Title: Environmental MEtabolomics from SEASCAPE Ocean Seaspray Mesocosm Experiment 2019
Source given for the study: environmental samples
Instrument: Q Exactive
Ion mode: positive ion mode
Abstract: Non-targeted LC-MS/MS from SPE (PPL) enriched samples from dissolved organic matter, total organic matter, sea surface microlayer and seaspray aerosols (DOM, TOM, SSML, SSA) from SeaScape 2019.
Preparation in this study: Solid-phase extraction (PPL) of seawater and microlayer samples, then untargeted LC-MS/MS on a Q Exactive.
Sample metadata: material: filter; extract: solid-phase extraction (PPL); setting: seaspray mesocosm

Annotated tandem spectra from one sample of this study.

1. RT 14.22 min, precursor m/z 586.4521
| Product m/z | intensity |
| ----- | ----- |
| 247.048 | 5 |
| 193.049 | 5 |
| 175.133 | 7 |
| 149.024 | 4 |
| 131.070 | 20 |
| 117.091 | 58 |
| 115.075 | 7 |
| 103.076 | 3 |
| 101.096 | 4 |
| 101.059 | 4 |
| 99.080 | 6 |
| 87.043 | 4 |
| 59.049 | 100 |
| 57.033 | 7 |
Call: Ion C29H64NO10+, likely [M+NH4]+ of C29H60O10; structure open.
Fragment ions: 57.033 = C3H5O+; 59.049 = C3H7O+; 99.080 = C6H11O+; 101.059 = C5H9O2+; 101.096 = C6H13O+; 115.075 = C6H11O2+; 117.091 = C6H13O2+; 131.070 = C6H11O3+; 175.133 = C9H19O3+; 193.049 = C10H9O4+
Structure candidates for C29H60O10 [M+NH4]+, most likely first: CCOC(C)COC(C)COC(C)COC(C)COC(C)COC(C)COC(C)COC(C)COC(C)CO 0.45; CCOCC(C)OCC(C)OCC(C)OCC(C)OCC(C)OCC(C)OCC(C)OCC(C)OCC(C)O 0.24; not listed 0.31

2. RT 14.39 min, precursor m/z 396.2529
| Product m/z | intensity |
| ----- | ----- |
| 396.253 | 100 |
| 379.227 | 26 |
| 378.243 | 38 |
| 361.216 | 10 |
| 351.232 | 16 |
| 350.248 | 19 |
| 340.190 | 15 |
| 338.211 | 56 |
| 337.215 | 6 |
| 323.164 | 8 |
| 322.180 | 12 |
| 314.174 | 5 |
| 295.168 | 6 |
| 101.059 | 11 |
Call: The ion is C25H34NO3+.
Fragment ions: 101.059 = C5H9O2+; 314.174 = C19H24NO3+ (C6H10 lost); 322.180 = C21H24NO2+ (C4H10O lost); 323.164 = C21H23O3+ (C4H11N lost); 337.215 = C23H29O2+ (C2H5NO lost); 338.211 = C22H28NO2+ (C3H6O lost); 340.190 = C21H26NO3+ (C4H8 lost); 350.248 = C24H32NO+ (CH2O2 lost); 351.232 = C24H31O2+ (CH3NO lost); 361.216 = C25H29O2+ (H2O + NH3 lost); 378.243 = C25H32NO2+ (H2O lost); 379.227 = C25H31O3+ (NH3 lost); 396.253 = C25H34NO3+ precursor

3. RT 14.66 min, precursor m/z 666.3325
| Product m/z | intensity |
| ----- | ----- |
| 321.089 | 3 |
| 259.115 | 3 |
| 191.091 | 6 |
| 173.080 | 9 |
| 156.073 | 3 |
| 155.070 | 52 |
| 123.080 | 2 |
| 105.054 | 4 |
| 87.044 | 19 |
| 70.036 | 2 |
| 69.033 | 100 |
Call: Ion C30H52NO15+, likely [M+NH4]+ of C30H48O15; structure open.
Fragment ions: 69.033 = C4H5O+; 87.044 = C4H7O2+; 155.070 = C8H11O3+; 173.080 = C8H13O4+; 191.091 = C8H15O5+
Structure candidates for C30H48O15 [M+NH4]+, most likely first: CCOC(=O)CC(C)OC(=O)CC(C)OC(=O)CC(C)OC(=O)CC(C)OC(=O)CC(C)OC(=O)CC(C)OC(=O)CC(C)O (in silico) 0.17; not listed 0.83

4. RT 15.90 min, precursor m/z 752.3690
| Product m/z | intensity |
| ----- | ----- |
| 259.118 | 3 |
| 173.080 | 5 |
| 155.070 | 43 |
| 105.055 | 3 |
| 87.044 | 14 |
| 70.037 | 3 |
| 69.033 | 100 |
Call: Ion C34H58NO17+, likely [M+NH4]+ of C34H54O17; structure open.
Fragment ions: 69.033 = C4H5O+; 87.044 = C4H7O2+; 155.070 = C8H11O3+; 173.080 = C8H13O4+
Structure candidates for C34H54O17 [M+NH4]+, most likely first: CCOC(=O)CC(C)OC(=O)CC(C)OC(=O)CC(C)OC(=O)CC(C)OC(=O)CC(C)OC(=O)CC(C)OC(=O)CC(C)OC(=O)CC(C)O (in silico) 0.21; not listed 0.79

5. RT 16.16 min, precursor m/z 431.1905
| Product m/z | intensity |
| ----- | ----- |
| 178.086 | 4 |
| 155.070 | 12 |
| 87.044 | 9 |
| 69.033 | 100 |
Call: The ion is C20H31O10+. Class: Carboxylic acids and derivatives.
Fragment ions: 69.033 = C4H5O+; 87.044 = C4H7O2+; 155.070 = C8H11O3+

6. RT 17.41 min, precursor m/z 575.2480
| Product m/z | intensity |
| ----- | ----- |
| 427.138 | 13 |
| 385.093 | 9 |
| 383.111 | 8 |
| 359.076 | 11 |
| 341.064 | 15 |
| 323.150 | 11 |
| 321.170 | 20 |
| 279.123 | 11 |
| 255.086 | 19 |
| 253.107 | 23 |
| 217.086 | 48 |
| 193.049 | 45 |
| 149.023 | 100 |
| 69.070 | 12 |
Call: Ion C30H39O11+, likely [M+H]+ of C30H38O11; structure open.
Fragment ions: 69.070 = C5H9+; 149.023 = C8H5O3+; 193.049 = C10H9O4+; 217.086 = C13H13O3+; 253.107 = C13H17O5+; 255.086 = C12H15O6+; 279.123 = C15H19O5+; 321.170 = C18H25O5+; 341.064 = C18H13O7+; 359.076 = C18H15O8+; 383.111 = C21H19O7+; 427.138 = C23H23O8+

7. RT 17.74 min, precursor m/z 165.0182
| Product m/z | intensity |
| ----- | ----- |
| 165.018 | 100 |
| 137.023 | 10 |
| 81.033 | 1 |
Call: The ion is C8H5O4+.
Fragment ions: 81.033 = C5H5O+ (C3O3 lost); 137.023 = C7H5O3+ (CO lost); 165.018 = C8H5O4+ precursor
Structure candidates, most likely first: O=C1Oc2cccc(O)c2C1=O as [M+H]+ (in silico) 0.06; 6-hydroxy-1-benzofuran-2,3-dione, O=C1Oc2cc(O)ccc2C1=O as [M+H]+ 0.06; 2,5-dihydroxybicyclo[4.2.0]octa-1,3,5-triene-7,8-dione, O=c1c(=O)c2c(O)ccc(O)c12 as [M+H]+ 0.06; 2-formyl-4,6-dihydroxybenzoic acid, O=Cc1cc(O)cc(O)c1C(=O)O as [M+H-H2O]+ 0.05; not listed 0.77

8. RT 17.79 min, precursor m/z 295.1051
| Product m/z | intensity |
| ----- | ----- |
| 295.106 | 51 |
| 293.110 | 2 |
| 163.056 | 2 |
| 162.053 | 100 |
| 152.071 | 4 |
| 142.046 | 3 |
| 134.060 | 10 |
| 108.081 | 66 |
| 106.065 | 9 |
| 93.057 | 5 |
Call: Ion C15H14F3N2O+, likely [M+H]+ of C15H13F3N2O; structure open.
Fragment ions: 106.065 = C7H8N+; 108.081 = C7H10N+; 134.060 = C8H8NO+; 162.053 = C7H7F3N+; 295.106 = C15H14F3N2O+ precursor
Structure candidates for C15H13F3N2O [M+H]+, most likely first: 1-(4-methylphenyl)-3-[3-(trifluoromethyl)phenyl]urea, Cc1ccc(NC(=O)Nc2cccc(C(F)(F)F)c2)cc1 0.48; 1-(2-methylphenyl)-3-[3-(trifluoromethyl)phenyl]urea, Cc1ccccc1NC(=O)Nc1cccc(C(F)(F)F)c1 0.09; not listed 0.43

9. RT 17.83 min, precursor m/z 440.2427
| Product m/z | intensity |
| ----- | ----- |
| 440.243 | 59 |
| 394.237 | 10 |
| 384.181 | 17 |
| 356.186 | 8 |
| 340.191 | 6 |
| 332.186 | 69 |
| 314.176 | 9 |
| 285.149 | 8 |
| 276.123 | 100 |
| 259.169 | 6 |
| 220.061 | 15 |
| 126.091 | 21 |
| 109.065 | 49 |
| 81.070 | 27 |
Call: The ion is C26H34NO5+.
Fragment ions: 81.070 = C6H9+; 109.065 = C7H9O+; 126.091 = C7H12NO+; 220.061 = C11H10NO4+; 259.169 = C17H23O2+; 276.123 = C15H18NO4+; 285.149 = C18H21O3+; 332.186 = C19H26NO4+; 340.191 = C21H26NO3+; 356.186 = C21H26NO4+ (C5H8O lost); 384.181 = C22H26NO5+ (C4H8 lost); 394.237 = C25H32NO3+ (CH2O2 lost); 440.243 = C26H34NO5+ precursor

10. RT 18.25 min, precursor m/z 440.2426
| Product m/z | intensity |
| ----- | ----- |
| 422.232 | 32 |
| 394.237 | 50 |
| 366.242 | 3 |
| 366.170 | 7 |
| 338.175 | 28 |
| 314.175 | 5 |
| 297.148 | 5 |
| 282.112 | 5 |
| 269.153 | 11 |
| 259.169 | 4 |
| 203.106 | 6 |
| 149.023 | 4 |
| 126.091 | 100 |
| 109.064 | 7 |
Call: The ion is C26H34NO5+.
Fragment ions: 109.064 = C7H9O+; 126.091 = C7H12NO+; 203.106 = C13H15O2+; 259.169 = C17H23O2+; 269.153 = C18H21O2+; 282.112 = C17H16NO3+; 297.148 = C19H21O3+; 314.175 = C19H24NO3+; 338.175 = C21H24NO3+; 366.170 = C22H24NO4+ (C4H10O lost); 394.237 = C25H32NO3+ (CH2O2 lost); 422.232 = C26H32NO4+ (H2O lost)

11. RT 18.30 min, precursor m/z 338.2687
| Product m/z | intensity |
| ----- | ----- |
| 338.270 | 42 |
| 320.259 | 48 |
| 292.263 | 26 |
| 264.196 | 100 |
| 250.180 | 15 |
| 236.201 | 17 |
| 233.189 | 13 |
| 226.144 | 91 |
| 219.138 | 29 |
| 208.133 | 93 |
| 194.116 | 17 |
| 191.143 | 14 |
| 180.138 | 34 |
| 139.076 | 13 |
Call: Ion C20H36NO3+, likely [M+H]+ of C20H35NO3; structure open.
Fragment ions: 139.076 = C8H11O2+; 180.138 = C11H18NO+; 191.143 = C13H19O+; 194.116 = C11H16NO2+; 208.133 = C12H18NO2+; 226.144 = C12H20NO3+; 233.189 = C16H25O+; 236.201 = C15H26NO+; 250.180 = C15H24NO2+ (C5H12O lost); 264.196 = C16H26NO2+ (C4H10O lost); 292.263 = C19H34NO+ (CH2O2 lost); 320.259 = C20H34NO2+ (H2O lost); 338.270 = C20H36NO3+ precursor

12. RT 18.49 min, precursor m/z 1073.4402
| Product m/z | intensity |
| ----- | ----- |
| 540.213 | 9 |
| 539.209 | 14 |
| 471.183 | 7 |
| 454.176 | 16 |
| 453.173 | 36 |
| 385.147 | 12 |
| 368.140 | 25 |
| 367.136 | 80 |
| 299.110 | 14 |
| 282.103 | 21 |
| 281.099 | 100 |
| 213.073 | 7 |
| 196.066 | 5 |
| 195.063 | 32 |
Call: Ion C48H74NaO25+, likely [M+Na]+ of C48H74O25; structure open. Class: Carboxylic acids and derivatives.
Fragment ions: 195.063 = C8H12NaO4+; 213.073 = C8H14NaO5+; 281.099 = C12H18NaO6+; 299.110 = C12H20NaO7+; 367.136 = C16H24NaO8+; 385.147 = C16H26NaO9+; 453.173 = C20H30NaO10+; 471.183 = C20H32NaO11+
Structure candidates for C48H74O25 [M+Na]+, most likely first: CC(O)CC(=O)OC(C)CC(=O)OC(C)CC(=O)OC(C)CC(=O)OC(C)CC(=O)OC(C)CC(=O)OC(C)CC(=O)OC(C)CC(=O)OC(C)CC(=O)OC(C)CC(=O)OC(C)CC(=O)OC(C)CC(=O)O (in silico) 0.22; not listed 0.78

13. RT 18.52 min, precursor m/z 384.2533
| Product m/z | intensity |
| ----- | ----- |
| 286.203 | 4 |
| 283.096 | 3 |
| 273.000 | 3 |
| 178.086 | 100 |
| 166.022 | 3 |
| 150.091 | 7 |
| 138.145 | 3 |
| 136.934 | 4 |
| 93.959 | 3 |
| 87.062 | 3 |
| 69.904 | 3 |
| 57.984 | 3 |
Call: Ion C24H34NO3+, likely [M+H]+ of C24H33NO3; structure open.
Fragment ions: 150.091 = C9H12NO+; 178.086 = C10H12NO2+

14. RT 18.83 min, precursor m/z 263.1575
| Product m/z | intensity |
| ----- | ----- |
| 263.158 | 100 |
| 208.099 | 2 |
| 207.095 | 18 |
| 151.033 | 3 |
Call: Ion C15H23N2S+, likely [M+H]+ of C15H22N2S; structure open.
Fragment ions: 151.033 = C7H7N2S+; 207.095 = C11H15N2S+ (C4H8 lost); 263.158 = C15H23N2S+ precursor
Structure candidates for C15H22N2S [M+H]+, most likely first: N,N-dibutyl-1,3-benzothiazol-2-amine, CCCCN(CCCC)c1nc2ccccc2s1 0.49; 1-butyl-2-butylsulfanylbenzimidazole, CCCCSc1nc2ccccc2n1CCCC 0.03; not listed 0.48

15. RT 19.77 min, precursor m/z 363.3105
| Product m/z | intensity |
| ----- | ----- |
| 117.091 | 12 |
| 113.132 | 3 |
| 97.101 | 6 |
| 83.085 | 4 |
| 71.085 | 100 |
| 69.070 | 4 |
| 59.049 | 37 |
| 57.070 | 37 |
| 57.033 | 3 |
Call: Ion C20H43O5+, likely [M+H]+ of C20H42O5; structure open. Class: Organooxygen compounds.
Fragment ions: 57.070 = C4H9+; 59.049 = C3H7O+; 71.085 = C5H11+; 83.085 = C6H11+; 97.101 = C7H13+; 117.091 = C6H13O2+
Structure candidates for C20H42O5 [M+H]+, most likely first: CCCCC(CC)COCC(C)OCC(C)OCC(C)OCC(C)O 0.17; CCCCCCCCOCC(C)OCC(C)OCC(C)OCC(C)O 0.14; 3,6,9,12-Tetraoxatetracosan-1-ol, CCCCCCCCCCCCOCCOCCOCCOCCO 0.07; 2-[2-[2-(2-octoxypropoxy)propoxy]propoxy]propan-1-ol, CCCCCCCCOC(C)COC(C)COC(C)COC(C)CO 0.04; CCCCC(CC)COC(C)COC(C)COC(C)COC(C)CO 0.03; not listed 0.55

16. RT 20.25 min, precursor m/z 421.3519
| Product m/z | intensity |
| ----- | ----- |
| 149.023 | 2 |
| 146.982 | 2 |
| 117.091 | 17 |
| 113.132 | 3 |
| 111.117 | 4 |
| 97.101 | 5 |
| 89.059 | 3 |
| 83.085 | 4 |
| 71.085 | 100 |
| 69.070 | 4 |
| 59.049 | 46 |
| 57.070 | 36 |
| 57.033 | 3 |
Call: Ion C23H49O6+, likely [M+H]+ of C23H48O6; structure open. Class: Organooxygen compounds.
Fragment ions: 57.070 = C4H9+; 59.049 = C3H7O+; 69.070 = C5H9+; 71.085 = C5H11+; 83.085 = C6H11+; 97.101 = C7H13+; 111.117 = C8H15+; 117.091 = C6H13O2+
Structure candidates for C23H48O6 [M+H]+, most likely first: CCCCCCCCOCC(C)OCC(C)OCC(C)OCC(C)OCC(C)O (in silico) 0.08; CCCCCCCCOC(C)COC(C)COC(C)COC(C)COC(C)CO 0.06; CCCCC(CC)COCC(C)OCC(C)OCC(C)OCC(C)OCC(C)O (in silico) 0.06; CCCCC(CC)COC(C)COC(C)COC(C)COC(C)COC(C)CO 0.03; not listed 0.77

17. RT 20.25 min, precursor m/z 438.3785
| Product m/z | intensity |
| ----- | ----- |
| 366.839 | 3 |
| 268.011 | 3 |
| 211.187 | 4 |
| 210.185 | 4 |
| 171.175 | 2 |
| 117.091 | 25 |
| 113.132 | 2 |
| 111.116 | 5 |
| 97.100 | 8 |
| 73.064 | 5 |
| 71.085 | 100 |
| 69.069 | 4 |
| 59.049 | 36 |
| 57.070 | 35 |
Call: Ion C23H52NO6+, likely [M+NH4]+ of C23H48O6; structure open.
Fragment ions: 57.070 = C4H9+; 59.049 = C3H7O+; 71.085 = C5H11+; 73.064 = C4H9O+; 97.100 = C7H13+; 111.116 = C8H15+; 117.091 = C6H13O2+; 210.185 = C13H24NO+

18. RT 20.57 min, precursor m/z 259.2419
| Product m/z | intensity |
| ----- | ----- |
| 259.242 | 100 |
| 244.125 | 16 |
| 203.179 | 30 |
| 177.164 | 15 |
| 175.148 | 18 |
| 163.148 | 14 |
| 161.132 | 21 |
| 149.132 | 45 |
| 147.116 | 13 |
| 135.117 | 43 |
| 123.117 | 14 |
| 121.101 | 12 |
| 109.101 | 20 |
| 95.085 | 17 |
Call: The ion is C19H31+.
Fragment ions: 95.085 = C7H11+; 109.101 = C8H13+; 121.101 = C9H13+; 123.117 = C9H15+; 135.117 = C10H15+; 147.116 = C11H15+; 149.132 = C11H17+; 161.132 = C12H17+ (C7H14 lost); 163.148 = C12H19+ (C7H12 lost); 175.148 = C13H19+ (C6H12 lost); 177.164 = C13H21+ (C6H10 lost); 203.179 = C15H23+ (C4H8 lost); 259.242 = C19H31+ precursor

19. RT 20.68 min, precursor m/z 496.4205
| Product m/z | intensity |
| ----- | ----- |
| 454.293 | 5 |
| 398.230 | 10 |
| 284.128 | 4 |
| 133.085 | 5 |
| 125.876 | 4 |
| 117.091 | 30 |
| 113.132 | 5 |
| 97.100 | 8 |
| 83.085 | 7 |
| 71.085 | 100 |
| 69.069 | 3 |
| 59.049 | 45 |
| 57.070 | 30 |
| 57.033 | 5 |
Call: Ion C26H58NO7+, likely [M+NH4]+ of C26H54O7; structure open.
Fragment ions: 57.033 = C3H5O+; 57.070 = C4H9+; 59.049 = C3H7O+; 71.085 = C5H11+; 83.085 = C6H11+; 97.100 = C7H13+; 113.132 = C8H17+; 117.091 = C6H13O2+
Structure candidates for C26H54O7 [M+NH4]+, most likely first: CCCCCCCCOCC(C)OCC(C)OCC(C)OCC(C)OCC(C)OCC(C)O (in silico) 0.14; CCCCC(CC)COCC(C)OCC(C)OCC(C)OCC(C)OCC(C)OCC(C)O (in silico) 0.06; CCCCCCCCOC(C)COC(C)COC(C)COC(C)COC(C)COC(C)CO 0.04; not listed 0.76

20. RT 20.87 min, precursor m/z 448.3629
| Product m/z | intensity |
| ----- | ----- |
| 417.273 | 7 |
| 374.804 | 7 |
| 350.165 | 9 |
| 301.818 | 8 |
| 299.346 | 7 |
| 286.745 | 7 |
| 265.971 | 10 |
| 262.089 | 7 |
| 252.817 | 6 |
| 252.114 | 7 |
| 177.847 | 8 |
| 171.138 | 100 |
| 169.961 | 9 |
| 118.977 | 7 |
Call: The ion is C24H50NO6+.
Fragment ions: 171.138 = C10H19O2+

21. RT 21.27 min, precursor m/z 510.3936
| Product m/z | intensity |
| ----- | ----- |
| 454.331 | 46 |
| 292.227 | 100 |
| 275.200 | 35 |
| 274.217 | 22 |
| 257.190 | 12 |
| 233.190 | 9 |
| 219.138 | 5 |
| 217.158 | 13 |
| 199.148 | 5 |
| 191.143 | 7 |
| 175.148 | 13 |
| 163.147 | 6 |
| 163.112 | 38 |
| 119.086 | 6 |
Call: Ion formula probably C33H52NO3+.
Fragment ions: 119.086 = C9H11+; 163.112 = C11H15O+; 163.147 = C12H19+; 175.148 = C13H19+; 191.143 = C13H19O+; 199.148 = C15H19+; 217.158 = C15H21O+; 219.138 = C14H19O2+; 233.190 = C16H25O+; 257.190 = C18H25O+; 274.217 = C18H28NO+; 275.200 = C18H27O2+; 292.227 = C18H30NO2+; 454.331 = C29H44NO3+ (C4H8 lost)

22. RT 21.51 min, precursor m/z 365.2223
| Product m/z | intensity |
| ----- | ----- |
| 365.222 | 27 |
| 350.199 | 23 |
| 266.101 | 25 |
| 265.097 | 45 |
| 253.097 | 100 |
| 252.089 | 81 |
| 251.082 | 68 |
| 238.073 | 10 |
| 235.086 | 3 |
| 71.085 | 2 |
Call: Ion C23H29N2O2+, likely [M+H]+ of C23H28N2O2; structure open.
Fragment ions: 238.073 = C14H10N2O2+•; 251.082 = C15H11N2O2+; 252.089 = C15H12N2O2+•; 253.097 = C15H13N2O2+; 265.097 = C16H13N2O2+; 350.199 = C22H26N2O2+•; 365.222 = C23H29N2O2+ precursor
Structure candidates for C23H28N2O2 [M+H]+, most likely first: 1-(methylamino)-4-(octylamino)anthracene-9,10-dione, CCCCCCCCNc1ccc(NC)c2c1C(=O)c1ccccc1C2=O 0.47; 1-(2-ethylhexylamino)-4-(methylamino)anthracene-9,10-dione, CCCCC(CC)CNc1ccc(NC)c2c1C(=O)c1ccccc1C2=O 0.18; not listed 0.35

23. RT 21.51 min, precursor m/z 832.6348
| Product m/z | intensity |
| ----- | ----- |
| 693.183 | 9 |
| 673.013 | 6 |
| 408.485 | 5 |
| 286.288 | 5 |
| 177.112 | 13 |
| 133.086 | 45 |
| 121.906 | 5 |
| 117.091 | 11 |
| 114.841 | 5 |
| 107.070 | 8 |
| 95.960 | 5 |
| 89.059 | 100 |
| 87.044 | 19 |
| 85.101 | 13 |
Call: Ion C42H90NO14+, likely [M+NH4]+ of C42H86O14; structure open.
Fragment ions: 85.101 = C6H13+; 87.044 = C4H7O2+; 89.059 = C4H9O2+; 107.070 = C4H11O3+; 117.091 = C6H13O2+; 133.086 = C6H13O3+; 177.112 = C8H17O4+
Structure candidates for C42H86O14 [M+NH4]+, most likely first: CCCCCCCCCCCCCCCCOCCOCCOCCOCCOCCOCCOCCOCCOCCOCCOCCOCCOCCO 0.30; not listed 0.70

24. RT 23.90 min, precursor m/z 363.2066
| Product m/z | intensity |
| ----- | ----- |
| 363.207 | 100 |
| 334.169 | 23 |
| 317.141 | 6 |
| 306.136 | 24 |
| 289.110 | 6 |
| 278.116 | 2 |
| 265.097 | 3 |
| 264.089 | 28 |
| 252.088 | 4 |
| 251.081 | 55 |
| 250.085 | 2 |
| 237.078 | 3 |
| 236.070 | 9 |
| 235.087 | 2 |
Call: The ion is C23H27N2O2+. Class: Anthracenes.
Fragment ions: 235.087 = C15H11N2O+; 236.070 = C15H10NO2+; 251.081 = C15H11N2O2+; 264.089 = C16H12N2O2+•; 265.097 = C16H13N2O2+ (C7H14 lost); 289.110 = C19H15NO2+•; 306.136 = C19H18N2O2+•; 317.141 = C21H19NO2+•; 363.207 = C23H27N2O2+ precursor

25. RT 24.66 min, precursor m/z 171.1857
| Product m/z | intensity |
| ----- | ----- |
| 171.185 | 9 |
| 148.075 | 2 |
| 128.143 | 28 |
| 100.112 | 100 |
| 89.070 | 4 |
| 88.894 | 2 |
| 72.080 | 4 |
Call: The ion is C10H23N2+.
Fragment ions: 100.112 = C6H14N+ (C4H9N lost); 128.143 = C8H18N+ (C2H5N lost); 171.185 = C10H23N2+ precursor
